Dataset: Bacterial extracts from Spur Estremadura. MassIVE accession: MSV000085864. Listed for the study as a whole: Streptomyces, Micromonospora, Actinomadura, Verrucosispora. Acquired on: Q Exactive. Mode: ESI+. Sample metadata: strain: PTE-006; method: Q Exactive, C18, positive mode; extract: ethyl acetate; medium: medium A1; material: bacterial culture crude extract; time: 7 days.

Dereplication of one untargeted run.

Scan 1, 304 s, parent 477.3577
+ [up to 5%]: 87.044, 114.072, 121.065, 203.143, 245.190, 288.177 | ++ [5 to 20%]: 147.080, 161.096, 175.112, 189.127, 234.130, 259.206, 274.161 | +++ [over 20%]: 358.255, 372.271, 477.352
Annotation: Unassigned.

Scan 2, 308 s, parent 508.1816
+ [up to 5%]: 133.086, 359.258, 360.261 | ++ [5 to 20%]: 281.102 [C14H17O6+], 361.263, 473.144 [C24H25O10+] | +++ [over 20%]: 89.060 [C4H9O2+], 149.023 [C8H5O3+], 193.049 [C10H9O4+], 237.076 [C12H13O5+]
Annotation: C24H30NO11+; most likely C24H26O11 as [M+NH4]+. No structure assigned. Estimated probability 1.00.

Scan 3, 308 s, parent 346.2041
+ [up to 5%]: 81.070, 95.086, 107.086, 163.148, 174.992, 209.154, 253.880, 268.173 | ++ [5 to 20%]: 78.038 [C2H8NS+], 90.977, 98.985, 103.022 [C4H7OS+], 149.132 [C11H17+], 191.143 [C13H19O+], 328.194 [C17H30NO3S+] | +++ [over 20%]: 86.061 [C4H8NO+], 118.032 [C4H8NOS+], 120.048 [C4H10NOS+]
Annotation: Ion C17H32NO4S+; neutral C17H31NO4S, RDBE 3; structure open.

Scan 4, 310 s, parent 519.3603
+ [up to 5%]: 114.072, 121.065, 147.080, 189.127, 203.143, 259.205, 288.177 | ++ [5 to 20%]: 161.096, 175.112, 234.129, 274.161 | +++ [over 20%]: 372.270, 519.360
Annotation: No annotation.

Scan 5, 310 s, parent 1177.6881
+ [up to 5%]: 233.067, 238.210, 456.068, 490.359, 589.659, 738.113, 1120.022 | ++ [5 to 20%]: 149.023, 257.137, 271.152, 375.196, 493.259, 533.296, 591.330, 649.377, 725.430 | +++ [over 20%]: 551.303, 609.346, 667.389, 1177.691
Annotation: Not annotated.

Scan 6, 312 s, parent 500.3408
+ [up to 5%]: 97.065 [C6H9O+], 117.055, 124.040, 137.083, 175.134, 180.102, 227.083, 233.138, 249.169, 464.246 | ++ [5 to 20%]: 75.045 [C3H7O2+], 99.081 [C6H11O+], 113.060 [C6H9O2+], 115.076 [C6H11O2+], 117.091 [C6H13O2+], 124.076, 133.086 [C6H13O3+], 135.080 [C9H11O+], 173.117 [C9H17O3+], 191.128 [C9H19O4+], 483.316 [C23H47O10+] | +++ [over 20%]: 101.060 [C5H9O2+]
Annotation: C23H50NO10+; most likely C23H46O10 as [M+NH4]+. No structure assigned. Estimated probability 0.97.

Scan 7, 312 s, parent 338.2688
+ [up to 5%]: 121.065, 135.080, 149.096 [C10H13O+], 163.111 | ++ [5 to 20%]: 88.076 [C4H10NO+], 233.190 [C16H25O+], 338.268 [precursor] | +++ [over 20%]: 106.087 [C4H12NO2+]
Annotation: C20H36NO3+; most likely C20H35NO3 as [M+H]+. No structure assigned. Estimated probability 0.99.
Ranked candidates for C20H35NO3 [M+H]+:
  2-[[bis(2-hydroxyethyl)amino]methyl]-4-nonylphenol, CCCCCCCCCc1ccc(O)c(CN(CCO)CCO)c1 0.21
  something else 0.79

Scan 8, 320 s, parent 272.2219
+ [up to 5%]: 79.055 [C6H7+], 97.102 [C7H13+], 107.049 [C7H7O+], 121.101 [C9H13+], 131.085 [C10H11+], 135.117 [C10H15+], 148.075, 149.096 [C10H13O+] | ++ [5 to 20%]: 81.070 [C6H9+], 83.086 [C6H11+], 93.070 [C7H9+], 95.086 [C7H11+], 97.029 [C5H5O2+], 107.086 [C8H11+], 123.117 [C9H15+], 125.060 [C7H9O2+], 135.081 [C9H11O+], 139.075 [C8H11O2+], 147.117 [C11H15+], 153.091, 173.133 [C13H17+], 209.174, 227.164, 272.222 [precursor] | +++ [over 20%]: 149.132 [C11H17+], 163.148 [C12H19+], 191.143 [C13H19O+], 209.154 [C13H21O2+]
Annotation: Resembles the [M+NH4]+ spectrum of 2-(6-hydroxy-6-methyloctyl)-2H-furan-5-one (CCC(C)(O)CCCCCC1C=CC(=O)O1, m/z 244.1907); the precursor differs by +C2H4. That gives C15H26O3 ([M+NH4]+). The formula is firmer than the structure.

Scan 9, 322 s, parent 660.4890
+ [up to 5%]: 109.029 [C6H5O2+], 161.096 [C11H13O+], 306.288 | ++ [5 to 20%]: 89.060 [C4H9O2+], 91.039 [C3H7O3+], 101.060 [C5H9O2+], 101.096 [C6H13O+], 143.107 [C8H15O2+], 231.159 [C12H23O4+], 307.211 [C15H31O6+], 365.254, 423.294, 434.198, 615.429 | +++ [over 20%]: 75.045 [C3H7O2+], 85.065 [C5H9O+], 87.045 [C4H7O2+], 97.065 [C6H9O+], 99.081 [C6H11O+], 113.060 [C6H9O2+], 115.076 [C6H11O2+], 117.091 [C6H13O2+], 129.091 [C7H13O2+], 133.086 [C6H13O3+], 173.117 [C9H17O3+], 175.133 [C9H19O3+], 191.128 [C9H19O4+], 249.169 [C12H25O5+]
Annotation: C32H70NO12+; most likely C32H66O12 as [M+NH4]+. No structure assigned. Estimated probability 0.91.

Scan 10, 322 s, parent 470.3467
+ [up to 5%]: 79.055, 81.070 [C6H9+], 83.086 [C6H11+], 95.086 [C7H11+], 97.029, 109.101, 121.101 [C9H13+], 131.086, 135.080, 135.117, 147.117, 149.096, 167.106 | ++ [5 to 20%]: 93.070 [C7H9+], 107.086 [C8H11+], 123.117 [C9H15+], 125.060 [C7H9O2+], 139.075 [C8H11O2+], 153.091 [C9H13O2+], 173.132 [C13H17+] | +++ [over 20%]: 149.132 [C11H17+], 163.148 [C12H19+], 191.143 [C13H19O+], 209.153 [C13H21O2+], 227.164 [C13H23O3+]
Annotation: C26H48NO6+; most likely C26H44O6 as [M+NH4]+. No structure assigned. Estimated probability 0.95.

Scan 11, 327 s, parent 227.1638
++ [5 to 20%]: 90.977, 97.029 [C5H5O2+], 97.102 [C7H13+], 107.049 [C7H7O+], 121.065 [C8H9O+], 125.060 [C7H9O2+], 131.085 [C10H11+], 133.101 [C10H13+], 135.117 [C10H15+], 139.075 [C8H11O2+], 147.117 [C11H15+], 149.096 [C10H13O+], 153.091 [C9H13O2+] | +++ [over 20%]: 79.055 [C6H7+], 81.070 [C6H9+], 83.086 [C6H11+], 93.070 [C7H9+], 95.086 [C7H11+], 107.086 [C8H11+], 109.101 [C8H13+], 121.101 [C9H13+], 123.117 [C9H15+], 135.080, 149.132 [C11H17+], 163.148 [C12H19+], 173.132 [C13H17+], 191.143 [C13H19O+], 209.153 [C13H21O2+]
Annotation: C13H23O3+; most likely C13H22O3 as [M+H]+. No structure assigned. Estimated probability 0.85.

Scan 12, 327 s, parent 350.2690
+ [up to 5%]: 86.061 [C4H8NO+], 87.045 [C4H7O2+], 90.977, 91.055 [C7H7+], 119.086 [C9H11+], 133.065 [C9H9O+], 133.101 [C10H13+], 135.080 [C9H11O+], 147.117 [C11H15+], 151.075 [C9H11O2+], 163.112 [C11H15O+], 165.091 [C10H13O2+], 177.127 [C12H17O+], 203.143 [C14H19O+], 257.877, 309.101, 332.259 | ++ [5 to 20%]: 104.071 [C4H10NO2+], 105.070 [C8H9+], 118.086 [C5H12NO2+], 147.080 [C10H11O+], 149.096 [C10H13O+], 189.127 [C13H17O+], 233.190 [C16H25O+], 245.190 [C17H25O+] | +++ [over 20%]: 161.096 [C11H13O+], 175.112 [C12H15O+], 350.269 [precursor]
Annotation: Tentative composition C21H36NO3+. Estimated probability 0.88.
